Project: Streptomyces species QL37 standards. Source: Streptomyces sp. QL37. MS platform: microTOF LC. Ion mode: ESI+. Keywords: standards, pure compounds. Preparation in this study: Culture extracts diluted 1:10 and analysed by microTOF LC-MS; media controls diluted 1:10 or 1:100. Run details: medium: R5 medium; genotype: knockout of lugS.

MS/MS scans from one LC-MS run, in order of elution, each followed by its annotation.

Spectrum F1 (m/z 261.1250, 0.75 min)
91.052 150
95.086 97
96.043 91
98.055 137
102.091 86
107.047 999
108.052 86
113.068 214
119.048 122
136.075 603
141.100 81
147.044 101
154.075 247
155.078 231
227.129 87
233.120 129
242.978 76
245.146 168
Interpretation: [M+H]+ of C14H16N2O3. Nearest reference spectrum cyclo(tyrosyl-prolyl), OC1=NC(Cc2ccc(O)cc2)C(=O)N2CCCC12; the fit is partial, so an isomer is as likely.
Annotated peaks: m/z 91.052 C2H7N2O2+ (loss of C12H10O); m/z 107.047 C2H7N2O3+ (loss of C12H10); m/z 119.048 C8H7O+ (loss of C6H10N2O2); m/z 136.075 C8H10NO+ (loss of C6H7NO2); m/z 147.044 C9H7O2+ (loss of C5H10N2O)

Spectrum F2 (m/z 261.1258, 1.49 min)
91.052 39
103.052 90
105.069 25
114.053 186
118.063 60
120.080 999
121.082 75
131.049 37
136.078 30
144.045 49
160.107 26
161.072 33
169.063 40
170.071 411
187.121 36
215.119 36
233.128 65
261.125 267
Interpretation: Tentative: cyclo(Phe-4-Hyp) (C14H16N2O3, [M+H]+), O=C1NC(Cc2ccccc2)C(=O)N2CC(O)CC12, or a close isomer.
Annotated peaks: m/z 103.052 C3H7N2O2+ (loss of C11H10O); m/z 105.069 C8H9+ (loss of C6H8N2O3); m/z 120.080 C8H10N+ (loss of C6H7NO3); m/z 131.049 C9H7O+ (loss of C5H10N2O2); m/z 169.063 C12H9O+ (loss of C2H8N2O2); m/z 233.128 C13H17N2O2+ (loss of CO); m/z 261.125 C14H17N2O3+ (precursor)

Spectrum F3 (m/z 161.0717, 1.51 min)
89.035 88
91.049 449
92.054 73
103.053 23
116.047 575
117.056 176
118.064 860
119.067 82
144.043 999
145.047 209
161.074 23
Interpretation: Ion C9H9N2O+, likely [M+H]+ of C9H8N2O; structure open. (p = 1.00).
Candidates for C9H8N2O [M+H]+, with the chance of each: 1H-indole-5-carboxamide, NC(=O)c1ccc2[nH]ccc2c1, p=35%; 1H-indole-3-carboxamide, NC(=O)c1c[nH]c2ccccc12, p=14%; 1H-indole-4-carboxamide, NC(=O)c1cccc2[nH]ccc12, p=4%; none of these, p=47%
Annotated peaks: m/z 118.064 C8H8N+ (loss of HNCO); m/z 144.043 C9H6NO+ (loss of NH3)

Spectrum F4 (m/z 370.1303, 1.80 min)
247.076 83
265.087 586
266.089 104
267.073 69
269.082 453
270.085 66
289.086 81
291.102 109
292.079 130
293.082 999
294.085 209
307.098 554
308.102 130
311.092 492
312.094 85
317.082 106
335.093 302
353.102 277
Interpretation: Ion C20H20NO6+, likely [M+H]+ of C20H19NO6; structure open. (p = 0.90).
Annotated peaks: m/z 247.076 C17H11O2+ (loss of C3H9NO4); m/z 265.087 C17H13O3+ (loss of C3H7NO3); m/z 269.082 C16H13O4+ (loss of C4H7NO2); m/z 289.086 C19H13O3+ (loss of CH7NO3); m/z 291.102 C19H15O3+ (loss of CH5NO3); m/z 292.079 C14H14NO6+ (loss of C6H6); m/z 293.082 C18H13O4+ (loss of C2H7NO2); m/z 307.098 C19H15O4+ (loss of CH5NO2); m/z 311.092 C18H15O5+ (loss of C2H5NO); m/z 317.082 C20H13O4+ (loss of 2 H2O + NH3); m/z 335.093 C20H15O5+ (loss of H2O + NH3); m/z 353.102 C20H17O6+ (loss of NH3)

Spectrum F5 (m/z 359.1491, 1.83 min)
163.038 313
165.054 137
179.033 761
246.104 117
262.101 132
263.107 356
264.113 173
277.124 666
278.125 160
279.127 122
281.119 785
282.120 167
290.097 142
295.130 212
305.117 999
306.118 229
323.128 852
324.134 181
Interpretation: Ion C20H23O6+, likely [M+H]+ of C20H22O6; structure open. (p = 0.97).
Candidates for C20H22O6 [M+H]+, with the chance of each: COc1cccc2c1C(O)C1(O)C=CC3=C(C(=O)CC(C)(O)C3)C1C2O, p=32%; COc1cccc2c1C(O)C1(O)C=CC3=C(C(=O)CC(C)C3O)C1C2O, p=13%; none of these, p=55%
Annotated peaks: m/z 163.038 C9H7O3+ (loss of C11H16O3); m/z 165.054 C9H9O3+ (loss of C11H14O3); m/z 179.033 C9H7O4+ (loss of C11H16O2); m/z 263.107 C18H15O2+ (loss of C2H8O4); m/z 277.124 C19H17O2+ (loss of CH6O4); m/z 281.119 C18H17O3+ (loss of C2H6O3); m/z 295.130 C19H19O3+ (loss of CH2O2 + H2O); m/z 305.117 C20H17O3+ (loss of 3 H2O); m/z 323.128 C20H19O4+ (loss of 2 H2O)

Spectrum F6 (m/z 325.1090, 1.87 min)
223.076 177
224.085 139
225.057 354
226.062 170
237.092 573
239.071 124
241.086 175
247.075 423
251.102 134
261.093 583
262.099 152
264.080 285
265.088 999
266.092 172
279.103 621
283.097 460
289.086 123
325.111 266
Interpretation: Ion C19H17O5+, likely [M+H]+ of C19H16O5; structure open. (p = 0.96).
Annotated peaks: m/z 223.076 C15H11O2+ (loss of C4H6O3); m/z 237.092 C16H13O2+ (loss of C3H4O3); m/z 239.071 C15H11O3+ (loss of C4H6O2); m/z 241.086 C15H13O3+ (loss of C4H4O2); m/z 247.075 C17H11O2+ (loss of C2H6O3); m/z 261.093 C18H13O2+ (loss of CH2O2 + H2O); m/z 265.088 C17H13O3+ (loss of C2H4O2); m/z 279.103 C18H15O3+ (loss of CH2O2); m/z 283.097 C17H15O4+ (loss of C2H2O); m/z 289.086 C19H13O3+ (loss of 2 H2O); m/z 325.111 C19H17O5+ (precursor)

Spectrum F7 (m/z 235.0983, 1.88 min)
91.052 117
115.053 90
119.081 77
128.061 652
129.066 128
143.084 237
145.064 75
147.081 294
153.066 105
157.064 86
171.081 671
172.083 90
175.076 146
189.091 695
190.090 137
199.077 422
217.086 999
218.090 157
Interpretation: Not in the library, but it fragments like Dihydrocitrinone (Cc1c(O)c(C(=O)O)c(O)c2c1C(C)C(C)OC2=O) offset by -31.9898 = -O2. That gives C13H14O4 ([M+H]+). The formula is firmer than the structure.
Annotated peaks: m/z 115.053 C9H7+ (loss of C4H8O4); m/z 143.084 C11H11+ (loss of C2H4O4); m/z 147.081 C10H11O+ (loss of C3H4O3); m/z 157.064 C11H9O+ (loss of C2H6O3); m/z 171.081 C12H11O+ (loss of CH2O2 + H2O); m/z 175.076 C11H11O2+ (loss of C2H4O2); m/z 189.091 C12H13O2+ (loss of CH2O2); m/z 199.077 C13H11O2+ (loss of 2 H2O); m/z 217.086 C13H13O3+ (loss of H2O)

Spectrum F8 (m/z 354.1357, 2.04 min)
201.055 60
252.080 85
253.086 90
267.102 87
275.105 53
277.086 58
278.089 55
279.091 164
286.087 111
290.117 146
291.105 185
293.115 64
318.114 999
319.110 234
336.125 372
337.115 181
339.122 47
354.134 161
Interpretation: Level 4: C20H20NO5+.
Annotated peaks: m/z 201.055 C12H9O3+ (loss of C8H11NO2); m/z 252.080 C19H10N+ (loss of CH10O5); m/z 253.086 C16H13O3+ (loss of C4H7NO2); m/z 267.102 C17H15O3+ (loss of C3H5NO2); m/z 275.105 C19H15O2+ (loss of CH5NO3); m/z 277.086 C18H13O3+ (loss of C2H7NO2); m/z 286.087 C19H12NO2+ (loss of CH8O3); m/z 290.117 C19H16NO2+ (loss of CH2O2 + H2O); m/z 291.105 C19H15O3+ (loss of CH5NO2); m/z 293.115 C19H17O3+ (loss of CH3NO2); m/z 318.114 C20H16NO3+ (loss of 2 H2O); m/z 336.125 C20H18NO4+ (loss of H2O); m/z 354.134 C20H20NO5+ (precursor)

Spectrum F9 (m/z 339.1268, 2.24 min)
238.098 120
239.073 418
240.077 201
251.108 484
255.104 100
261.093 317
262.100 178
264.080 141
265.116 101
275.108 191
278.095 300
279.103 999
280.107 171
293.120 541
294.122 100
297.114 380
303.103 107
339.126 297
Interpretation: Ion C20H19O5+, likely [M+H]+ of C20H18O5; structure open. (p = 0.92).
Candidates for C20H18O5 [M+H]+, with the chance of each: COc1cccc2c1C1Oc3ccc4c(c3C2O1)C(=O)CC(C)(O)C4, p=33%; COc1cccc2c1C1OC2C23OC12C=CC1=C3C(=O)CC(C)(O)C1, p=8%; 12-deoxo-12-hydroxy-8-O-methyltetrangomycin, COc1cccc2c1C(=O)c1ccc3c(c1C2O)C(=O)CC(C)(O)C3, p=7%; none of these, p=52%
Annotated peaks: m/z 239.073 C15H11O3+ (loss of C5H8O2); m/z 251.108 C17H15O2+ (loss of C3H4O3); m/z 255.104 C16H15O3+ (loss of C4H4O2); m/z 261.093 C18H13O2+ (loss of C2H6O3); m/z 275.108 C19H15O2+ (loss of CH2O2 + H2O); m/z 279.103 C18H15O3+ (loss of C2H4O2); m/z 293.120 C19H17O3+ (loss of CH2O2); m/z 297.114 C18H17O4+ (loss of C2H2O); m/z 303.103 C20H15O3+ (loss of 2 H2O); m/z 339.126 C20H19O5+ (precursor)

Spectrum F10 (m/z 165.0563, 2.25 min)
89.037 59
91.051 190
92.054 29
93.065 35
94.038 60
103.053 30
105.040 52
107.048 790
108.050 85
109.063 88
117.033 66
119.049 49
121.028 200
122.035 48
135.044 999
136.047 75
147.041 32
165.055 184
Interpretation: Composition C9H9O3+; not identified further. (p = 1.00).
Annotated peaks: m/z 107.048 C7H7O+ (loss of C2H2O2); m/z 109.063 C7H9O+ (loss of C2O2); m/z 117.033 C8H5O+ (loss of CH4O2); m/z 119.049 C8H7O+ (loss of CH2O2); m/z 121.028 C7H5O2+ (loss of C2H4O); m/z 135.044 C8H7O2+ (loss of CH2O); m/z 165.055 C9H9O3+ (precursor)

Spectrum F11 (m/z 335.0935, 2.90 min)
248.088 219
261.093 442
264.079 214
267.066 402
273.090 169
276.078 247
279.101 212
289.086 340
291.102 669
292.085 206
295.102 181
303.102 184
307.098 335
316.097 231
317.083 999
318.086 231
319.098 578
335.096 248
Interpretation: Composition C20H15O5+; not identified further. (p = 0.98).
Annotated peaks: m/z 261.093 C18H13O2+ (loss of C2H2O3); m/z 267.066 C16H11O4+ (loss of C4H4O); m/z 273.090 C19H13O2+ (loss of CH2O3); m/z 279.101 C18H15O3+ (loss of C2O2); m/z 289.086 C19H13O3+ (loss of CH2O2); m/z 291.102 C19H15O3+ (loss of CO2); m/z 307.098 C19H15O4+ (loss of CO); m/z 317.083 C20H13O4+ (loss of H2O)

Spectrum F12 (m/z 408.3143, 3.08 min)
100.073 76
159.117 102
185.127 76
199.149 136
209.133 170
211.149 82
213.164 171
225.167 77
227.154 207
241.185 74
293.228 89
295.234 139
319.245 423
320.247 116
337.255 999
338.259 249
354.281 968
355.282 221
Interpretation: Ion C24H42NO4+, likely [M+H]+ of C24H41NO4; structure open. Class: Steroids and steroid derivatives. (p = 0.88).
Candidates for C24H41NO4 [M+H]+, with the chance of each: CC(CCC(N)=O)C1CCC2C3C(O)CC4CC(O)CCC4(C)C3CC(O)C12C, p=45%; CC(CCC(=O)O)C1CCC2C3C(O)CC4CC(N)CCC4(C)C3CC(O)C12C, p=5%; none of these, p=50%
Annotated peaks: m/z 159.117 C12H15+; m/z 199.149 C15H19+; m/z 209.133 C16H17+ (loss of C8H25NO4); m/z 211.149 C16H19+ (loss of C8H23NO4); m/z 213.164 C16H21+ (loss of C8H21NO4); m/z 293.228 C22H29+ (loss of C2H13NO4); m/z 319.245 C24H31+ (loss of H11NO4); m/z 337.255 C24H33O+ (loss of H9NO3); m/z 354.281 C24H36NO+ (loss of 3 H2O)
